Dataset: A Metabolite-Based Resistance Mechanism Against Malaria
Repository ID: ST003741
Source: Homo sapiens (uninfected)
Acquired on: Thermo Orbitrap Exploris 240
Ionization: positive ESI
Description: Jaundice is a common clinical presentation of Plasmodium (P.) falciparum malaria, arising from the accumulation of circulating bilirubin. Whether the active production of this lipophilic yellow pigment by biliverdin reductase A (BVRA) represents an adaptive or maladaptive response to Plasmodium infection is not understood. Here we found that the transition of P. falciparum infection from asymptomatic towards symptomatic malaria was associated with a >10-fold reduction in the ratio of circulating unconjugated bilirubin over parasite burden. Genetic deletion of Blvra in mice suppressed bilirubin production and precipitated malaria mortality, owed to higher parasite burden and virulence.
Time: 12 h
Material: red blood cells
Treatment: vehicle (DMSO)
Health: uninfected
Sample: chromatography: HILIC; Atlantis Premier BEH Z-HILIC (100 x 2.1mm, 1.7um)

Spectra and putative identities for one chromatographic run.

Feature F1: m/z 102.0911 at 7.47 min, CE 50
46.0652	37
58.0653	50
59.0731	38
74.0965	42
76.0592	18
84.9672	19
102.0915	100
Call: The ion is C5H12NO+. Possibly formed in the source. (p = 1.00).
Annotated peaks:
- 46.0652 = C2H8N+ (C3H4O lost)
- 58.0653 = C3H8N+ (C2H4O lost)
- 74.0965 = C4H12N+ (CO lost)
- 102.0915 = C5H12NO+ (precursor)

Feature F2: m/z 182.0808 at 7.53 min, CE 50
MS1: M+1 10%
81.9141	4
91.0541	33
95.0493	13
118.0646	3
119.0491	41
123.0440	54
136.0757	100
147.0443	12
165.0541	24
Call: C9H11NO3, seen as [M+H]+. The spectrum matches Tyrosine, NC(Cc1ccc(O)cc1)C(=O)O (MSI level 2). (Carboxylic acids and derivatives).
Annotated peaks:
- 91.0541 = C7H7+ (C2H5NO3 lost)
- 95.0493 = C6H7O+ (C3H5NO2 lost)
- 118.0646 = C8H8N+ (CH2O2 + H2O lost)
- 119.0491 = C8H7O+ (CH5NO2 lost)
- 123.0440 = C7H7O2+ (C2H5NO lost)
- 136.0757 = C8H10NO+ (CH2O2 lost)
- 147.0443 = C9H7O2+ (H2O + NH3 lost)
- 165.0541 = C9H9O3+ (NH3 lost)

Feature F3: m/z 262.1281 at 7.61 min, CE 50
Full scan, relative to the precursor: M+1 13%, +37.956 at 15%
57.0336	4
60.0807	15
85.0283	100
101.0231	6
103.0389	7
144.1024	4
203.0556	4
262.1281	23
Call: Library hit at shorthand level: CAR 4:1;O2 | C11H19NO6 | [M+H]+. Compound class: acylcarnitine.
Annotated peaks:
- 57.0336 = C3H5O+
- 60.0807 = C3H10N+
- 85.0283 = C4H5O2+ (C7H15NO4 lost)
- 101.0231 = C4H5O3+ (C7H15NO3 lost)
- 103.0389 = C4H7O3+ (C7H13NO3 lost)
- 144.1024 = C7H14NO2+ (C4H6O4 lost)
- 203.0556 = C8H11O6+ (C3H9N lost)
- 262.1281 = C11H20NO6+ (precursor)

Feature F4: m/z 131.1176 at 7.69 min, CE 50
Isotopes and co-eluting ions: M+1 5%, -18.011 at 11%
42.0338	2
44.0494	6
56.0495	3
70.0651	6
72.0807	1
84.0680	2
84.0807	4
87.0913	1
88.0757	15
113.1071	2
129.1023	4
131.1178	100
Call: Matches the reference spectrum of 1-Piperazineethanol. Formula C6H14N2O, ion [M+H]+, structure OCCN1CCNCC1.
Annotated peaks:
- 44.0494 = C2H6N+ (C4H9NO lost)
- 56.0495 = C3H6N+ (C3H9NO lost)
- 70.0651 = C4H8N+ (C2H7NO lost)
- 84.0807 = C5H10N+ (CH5NO lost)
- 88.0757 = C4H10NO+ (C2H5N lost)
- 113.1071 = C6H13N2+ (H2O lost)
- 131.1178 = C6H15N2O+ (precursor)

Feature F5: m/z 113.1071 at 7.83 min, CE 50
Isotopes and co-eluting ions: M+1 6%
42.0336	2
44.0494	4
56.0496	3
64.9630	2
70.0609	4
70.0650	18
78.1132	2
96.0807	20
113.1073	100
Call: The ion is C6H13N2+. (p = 1.00).
Annotated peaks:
- 42.0336 = C2H4N+ (C4H9N lost)
- 44.0494 = C2H6N+ (C4H7N lost)
- 56.0496 = C3H6N+ (C3H7N lost)
- 70.0650 = C4H8N+ (C2H5N lost)
- 96.0807 = C6H10N+ (NH3 lost)
- 113.1073 = C6H13N2+ (precursor)

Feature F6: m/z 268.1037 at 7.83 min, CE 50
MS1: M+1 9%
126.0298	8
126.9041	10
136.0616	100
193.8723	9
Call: The ion is C10H14N5O4+. (p = 0.90).
Ranked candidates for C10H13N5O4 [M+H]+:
- 2-(hydroxymethyl)-5-(2-imino-1H-purin-9-yl)oxolane-3,4-diol, N=c1nc2c(c[nH]1)ncn2C1OC(CO)C(O)C1O 0.22
- Adenosine, Nc1ncnc2c1ncn2C1OC(CO)C(O)C1O 0.05
- 2-(6-aminopurin-9-yl)oxane-3,4,5-triol, Nc1ncnc2c1ncn2C1OCC(O)C(O)C1O 0.04
- other 0.69
Annotated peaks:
- 126.0298 = C4H4N3O2+ (C6H10N2O2 lost)
- 136.0616 = C5H6N5+ (C5H8O4 lost)

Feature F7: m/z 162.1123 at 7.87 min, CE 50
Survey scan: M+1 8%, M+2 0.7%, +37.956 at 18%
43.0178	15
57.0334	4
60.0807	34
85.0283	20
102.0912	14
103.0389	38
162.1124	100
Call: The ion is C7H16NO3+. Likely class: Organonitrogen compounds. (p = 1.00).
Annotated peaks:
- 43.0178 = C2H3O+ (C5H13NO2 lost)
- 57.0334 = C3H5O+ (C4H11NO2 lost)
- 60.0807 = C3H10N+ (C4H6O3 lost)
- 85.0283 = C4H5O2+ (C3H11NO lost)
- 102.0912 = C5H12NO+ (C2H4O2 lost)
- 103.0389 = C4H7O3+ (C3H9N lost)
- 162.1124 = C7H16NO3+ (precursor)

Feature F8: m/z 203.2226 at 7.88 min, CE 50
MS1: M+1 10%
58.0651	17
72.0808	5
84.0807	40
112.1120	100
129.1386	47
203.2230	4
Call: C10H26N4, seen as [M+H]+. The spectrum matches Spermine, NCCCNCCCCNCCCN (MSI level 2). Compound class: Organic nitrogen compounds > Organonitrogen compounds.
Annotated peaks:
- 58.0651 = C3H8N+ (C7H19N3 lost)
- 72.0808 = C4H10N+ (C6H17N3 lost)
- 84.0807 = C5H10N+ (C5H17N3 lost)
- 129.1386 = C7H17N2+ (piece *CCCCNCCCN)
- 203.2230 = C10H27N4+ (precursor)

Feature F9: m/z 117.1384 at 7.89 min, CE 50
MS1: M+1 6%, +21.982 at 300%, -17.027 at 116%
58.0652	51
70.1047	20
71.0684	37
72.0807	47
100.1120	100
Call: Likely formula C6H16N2 ([M+H]+, ion C6H17N2+). Likely class: Organonitrogen compounds. (p = 0.95).
Annotated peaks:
- 58.0652 = C3H8N+ (C3H9N lost)
- 72.0807 = C4H10N+ (C2H7N lost)
- 100.1120 = C6H14N+ (NH3 lost)

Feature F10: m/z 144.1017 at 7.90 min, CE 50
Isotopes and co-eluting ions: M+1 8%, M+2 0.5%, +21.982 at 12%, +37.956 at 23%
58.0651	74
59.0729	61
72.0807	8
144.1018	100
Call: The ion is C7H14NO2+. (p = 1.00).
Annotated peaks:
- 58.0651 = C3H8N+ (C4H6O2 lost)
- 72.0807 = C4H10N+ (C3H4O2 lost)
- 144.1018 = C7H14NO2+ (precursor)

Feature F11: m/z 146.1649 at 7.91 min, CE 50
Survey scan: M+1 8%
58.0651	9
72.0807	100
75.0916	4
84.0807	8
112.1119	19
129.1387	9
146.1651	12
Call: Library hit: spermidine; C7H19N3; [M+H]+; C(CCCN)NCCCN. (Organic nitrogen compounds / Organonitrogen compounds).
Annotated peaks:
- 58.0651 = C3H8N+ (C4H12N2 lost)
- 72.0807 = C4H10N+ (piece *CCCCN)
- 75.0916 = C3H11N2+ (C4H9N lost)
- 129.1387 = C7H17N2+ (NH3 lost)
- 146.1651 = C7H20N3+ (precursor)

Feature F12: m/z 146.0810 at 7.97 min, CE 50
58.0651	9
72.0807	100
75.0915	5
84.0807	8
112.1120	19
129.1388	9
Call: Likely formula C6H11NO3 ([M+H]+, ion C6H12NO3+). Likely class: Carboxylic acids and derivatives. (p = 0.97).
Annotated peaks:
- 58.0651 = C3H8N+ (C3H4O3 lost)
- 72.0807 = C4H10N+ (C2H2O3 lost)
- 84.0807 = C5H10N+ (CH2O3 lost)

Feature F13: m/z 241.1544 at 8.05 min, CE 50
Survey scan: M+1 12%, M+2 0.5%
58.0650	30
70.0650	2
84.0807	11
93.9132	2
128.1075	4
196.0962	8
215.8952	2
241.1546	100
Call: The ion is C12H21N2O3+. Likely class: Carboxylic acids and derivatives. (p = 1.00).
Ranked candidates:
- N,N-dimethyl-prolyl-proline, C[N+]1(C)CCCC1C(=O)N1CCCC1C(=O)O as [M]+ 0.30
- CN(C)CCC=CC(=O)N1CCCC1C(=O)O as [M+H]+ (in silico) 0.03
- other 0.67
Annotated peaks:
- 58.0650 = C3H8N+ (C9H13NO3 lost)
- 70.0650 = C4H8N+ (C8H13NO3 lost)
- 84.0807 = C5H10N+ (C7H11NO3 lost)
- 128.1075 = C7H14NO+ (C5H7NO2 lost)
- 196.0962 = C10H14NO3+ (C2H7N lost)
- 241.1546 = C12H21N2O3+ (precursor)

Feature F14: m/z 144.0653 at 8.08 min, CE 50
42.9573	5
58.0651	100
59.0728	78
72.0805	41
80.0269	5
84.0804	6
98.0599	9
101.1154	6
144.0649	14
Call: The ion is C6H10NO3+. (p = 0.94).
Annotated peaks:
- 58.0651 = C3H8N+ (C3H2O3 lost)
- 72.0805 = C4H10N+ (C2O3 lost)
- 98.0599 = C5H8NO+ (CH2O2 lost)
- 144.0649 = C6H10NO3+ (precursor)

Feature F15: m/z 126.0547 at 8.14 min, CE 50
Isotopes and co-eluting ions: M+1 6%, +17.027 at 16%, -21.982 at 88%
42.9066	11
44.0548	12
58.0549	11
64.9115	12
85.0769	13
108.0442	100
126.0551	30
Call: The ion is C6H8NO2+. (p = 0.93).
Annotated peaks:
- 108.0442 = C6H6NO+ (H2O lost)
- 126.0551 = C6H8NO2+ (precursor)

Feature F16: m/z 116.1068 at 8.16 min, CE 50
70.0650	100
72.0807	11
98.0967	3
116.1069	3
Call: The ion is C6H14NO+. (p = 1.00).
Annotated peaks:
- 70.0650 = C4H8N+ (C2H6O lost)
- 72.0807 = C4H10N+ (C2H4O lost)
- 116.1069 = C6H14NO+ (precursor)

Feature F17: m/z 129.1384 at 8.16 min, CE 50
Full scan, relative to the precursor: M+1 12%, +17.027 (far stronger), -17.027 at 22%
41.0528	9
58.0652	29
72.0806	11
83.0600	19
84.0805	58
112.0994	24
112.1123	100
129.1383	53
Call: The ion is C7H17N2+. Likely class: Organonitrogen compounds. Possibly formed in the source. (p = 1.00).
Annotated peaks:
- 58.0652 = C3H8N+ (C4H9N lost)
- 72.0806 = C4H10N+ (C3H7N lost)
- 84.0805 = C5H10N+ (C2H7N lost)
- 112.1123 = C7H14N+ (NH3 lost)
- 129.1383 = C7H17N2+ (precursor)

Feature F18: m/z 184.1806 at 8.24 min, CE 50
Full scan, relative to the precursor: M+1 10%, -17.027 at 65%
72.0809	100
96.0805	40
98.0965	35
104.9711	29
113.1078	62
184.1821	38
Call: Likely formula C10H21N3 ([M+H]+, ion C10H22N3+). (p = 0.91).
Ranked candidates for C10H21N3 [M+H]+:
- N'-(3,4,5,6-tetrahydro-2H-azepin-7-yl)butane-1,4-diamine, NCCCCNC1=NCCCCC1 0.18
- other 0.82
Annotated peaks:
- 72.0809 = C4H10N+ (C6H12N2 lost)
- 96.0805 = C6H10N+ (C4H12N2 lost)
- 98.0965 = C6H12N+ (C4H10N2 lost)
- 113.1078 = C6H13N2+ (C4H9N lost)
- 184.1821 = C10H22N3+ (precursor)

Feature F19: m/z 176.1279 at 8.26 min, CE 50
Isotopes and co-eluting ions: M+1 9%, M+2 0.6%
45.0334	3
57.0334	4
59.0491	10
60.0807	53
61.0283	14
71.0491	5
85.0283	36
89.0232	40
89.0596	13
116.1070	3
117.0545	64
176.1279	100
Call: Level 3: related to the [M+H]+ ion of Carnitine, C[N+](C)(C)CC(O)CC(=O)[O-], with +CH2 (+14.0157 Da). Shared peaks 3, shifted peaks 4. Ion C8H18NO3+, neutral C8H17NO3. The scaffold is a hypothesis.
Annotated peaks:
- 57.0334 = C3H5O+ (C5H13NO2 lost)
- 60.0807 = C3H10N+ (C5H8O3 lost)
- 61.0283 = C2H5O2+ (C6H13NO lost)
- 71.0491 = C4H7O+ (C4H11NO2 lost)
- 85.0283 = C4H5O2+ (C4H13NO lost)
- 116.1070 = C6H14NO+ (C2H4O2 lost)
- 117.0545 = C5H9O3+ (C3H9N lost)
- 176.1279 = C8H18NO3+ (precursor)

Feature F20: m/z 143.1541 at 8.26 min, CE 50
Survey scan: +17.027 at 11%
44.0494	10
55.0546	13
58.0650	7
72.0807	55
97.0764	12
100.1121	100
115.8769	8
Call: The ion is C8H19N2+. (p = 0.98).
Annotated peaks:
- 44.0494 = C2H6N+ (C6H13N lost)
- 55.0546 = C4H7+ (C4H12N2 lost)
- 58.0650 = C3H8N+ (C5H11N lost)
- 72.0807 = C4H10N+ (C4H9N lost)
- 100.1121 = C6H14N+ (C2H5N lost)

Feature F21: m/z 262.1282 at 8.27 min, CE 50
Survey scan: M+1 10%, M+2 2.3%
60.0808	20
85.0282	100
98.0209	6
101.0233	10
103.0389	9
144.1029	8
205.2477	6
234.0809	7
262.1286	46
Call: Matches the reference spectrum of CAR 4:1;O2: C11H19NO6, ion [M+H]+. (acylcarnitine).
Annotated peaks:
- 60.0808 = C3H10N+
- 85.0282 = C4H5O2+ (C7H15NO4 lost)
- 101.0233 = C4H5O3+ (C7H15NO3 lost)
- 103.0389 = C4H7O3+ (C7H13NO3 lost)
- 262.1286 = C11H20NO6+ (precursor)

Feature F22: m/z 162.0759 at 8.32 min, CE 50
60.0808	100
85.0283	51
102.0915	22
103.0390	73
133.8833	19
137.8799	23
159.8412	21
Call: The ion is C6H12NO4+. (p = 1.00).
Ranked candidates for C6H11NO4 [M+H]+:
- 3-aminoadipic acid, NC(CCC(=O)O)CC(=O)O 0.05
- Aminoadipate, NC(CCCC(=O)O)C(=O)O 0.04
- 6-amino-4-hydroxy-6-oxohexanoic acid, NC(=O)CC(O)CCC(=O)O 0.04
- other 0.87
Annotated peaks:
- 60.0808 = C3H10N+ (C3H2O4 lost)
- 85.0283 = C4H5O2+ (C2H7NO2 lost)
- 103.0390 = C4H7O3+ (C2H5NO lost)

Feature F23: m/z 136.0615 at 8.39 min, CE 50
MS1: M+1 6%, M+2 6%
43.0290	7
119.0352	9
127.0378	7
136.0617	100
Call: The ion is C5H6N5+. (p = 1.00).
Annotated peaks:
- 119.0352 = C5H3N4+ (NH3 lost)
- 136.0617 = C5H6N5+ (precursor)

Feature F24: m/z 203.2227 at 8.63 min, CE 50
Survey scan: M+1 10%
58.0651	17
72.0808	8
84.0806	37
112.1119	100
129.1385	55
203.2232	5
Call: [M+H]+, C10H26N4, NCCCNCCCCNCCCN, Spermine [level 2]. (Organonitrogen compounds).
Annotated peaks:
- 58.0651 = C3H8N+ (C7H19N3 lost)
- 72.0808 = C4H10N+ (C6H17N3 lost)
- 84.0806 = C5H10N+ (C5H17N3 lost)
- 129.1385 = C7H17N2+ (piece *CCCCNCCCN)
- 203.2232 = C10H27N4+ (precursor)

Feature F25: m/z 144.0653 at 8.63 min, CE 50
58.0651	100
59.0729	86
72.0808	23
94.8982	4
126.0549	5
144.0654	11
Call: The ion is C6H10NO3+. (p = 0.94).
Annotated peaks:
- 58.0651 = C3H8N+ (C3H2O3 lost)
- 72.0808 = C4H10N+ (C2O3 lost)
- 126.0549 = C6H8NO2+ (H2O lost)
- 144.0654 = C6H10NO3+ (precursor)

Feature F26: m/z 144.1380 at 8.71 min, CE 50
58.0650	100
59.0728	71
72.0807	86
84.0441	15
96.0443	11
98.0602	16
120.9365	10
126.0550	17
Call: The ion is C8H18NO+. (p = 1.00).
Ranked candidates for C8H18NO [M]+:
- Butyro-betaine, CCCC(=O)C[N+](C)(C)C 0.07
- CC(=O)C(C)C[N+](C)(C)C (in silico) 0.03
- CCC(=O)C(C)[N+](C)(C)C (in silico) 0.03
- other 0.87
Annotated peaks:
- 58.0650 = C3H8N+ (C5H10O lost)
- 72.0807 = C4H10N+ (C4H8O lost)

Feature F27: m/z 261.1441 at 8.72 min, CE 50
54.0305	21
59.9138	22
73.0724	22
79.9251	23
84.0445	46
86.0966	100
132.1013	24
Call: Likely formula C11H20N2O5 ([M+H]+, ion C11H21N2O5+). Likely class: Carboxylic acids and derivatives. (p = 0.95).
Ranked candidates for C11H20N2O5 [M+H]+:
- gamma-Glutamylleucine, CC(C)CC(NC(=O)CCC(N)C(=O)O)C(=O)O 0.19
- gamma-Glu-Ile, CCC(C)C(NC(=O)CCC(N)C(=O)O)C(=O)O 0.11
- Glu-Leu, CC(C)CC(NC(=O)C(N)CCC(=O)O)C(=O)O 0.09
- other 0.61
Annotated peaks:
- 84.0445 = C4H6NO+ (C7H15NO4 lost)
- 86.0966 = C5H12N+ (C6H9NO5 lost)
- 132.1013 = C6H14NO2+ (C5H7NO3 lost)

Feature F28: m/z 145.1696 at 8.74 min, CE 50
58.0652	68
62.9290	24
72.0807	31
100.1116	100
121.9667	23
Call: Likely formula C8H20N2 ([M+H]+, ion C8H21N2+). Likely class: Organonitrogen compounds. (p = 0.99).
Ranked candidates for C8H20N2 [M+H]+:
- 1-N,1-N,3-N,3-N-tetramethylbutane-1,3-diamine, CC(CCN(C)C)N(C)C 0.12
- 1-N,3-N-diethylbutane-1,3-diamine, CCNCCC(C)NCC 0.03
- other 0.85
Annotated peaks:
- 58.0652 = C3H8N+ (C5H13N lost)
- 72.0807 = C4H10N+ (C4H11N lost)
- 100.1116 = C6H14N+ (C2H7N lost)

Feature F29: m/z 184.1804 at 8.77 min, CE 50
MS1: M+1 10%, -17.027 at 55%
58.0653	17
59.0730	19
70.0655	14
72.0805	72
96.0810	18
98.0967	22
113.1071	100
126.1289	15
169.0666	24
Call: The ion is C10H22N3+. (p = 0.99).
Annotated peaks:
- 58.0653 = C3H8N+ (C7H14N2 lost)
- 70.0655 = C4H8N+ (C6H14N2 lost)
- 72.0805 = C4H10N+ (C6H12N2 lost)
- 96.0810 = C6H10N+ (C4H12N2 lost)
- 98.0967 = C6H12N+ (C4H10N2 lost)
- 113.1071 = C6H13N2+ (C4H9N lost)

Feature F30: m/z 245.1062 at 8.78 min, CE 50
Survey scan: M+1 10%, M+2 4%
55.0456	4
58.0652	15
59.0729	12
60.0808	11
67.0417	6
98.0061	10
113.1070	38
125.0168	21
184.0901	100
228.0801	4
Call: The ion is C9H17N4O2S+. (p = 0.95).
Annotated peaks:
- 58.0652 = C3H8N+ (C6H9N3O2S lost)
- 60.0808 = C3H10N+ (C6H7N3O2S lost)
- 98.0061 = C4H4NS+ (C5H13N3O2 lost)
- 113.1070 = C6H13N2+ (C3H4N2O2S lost)
- 125.0168 = C5H5N2S+ (C4H12N2O2 lost)
- 184.0901 = C8H14N3S+ (CH3NO2 lost)
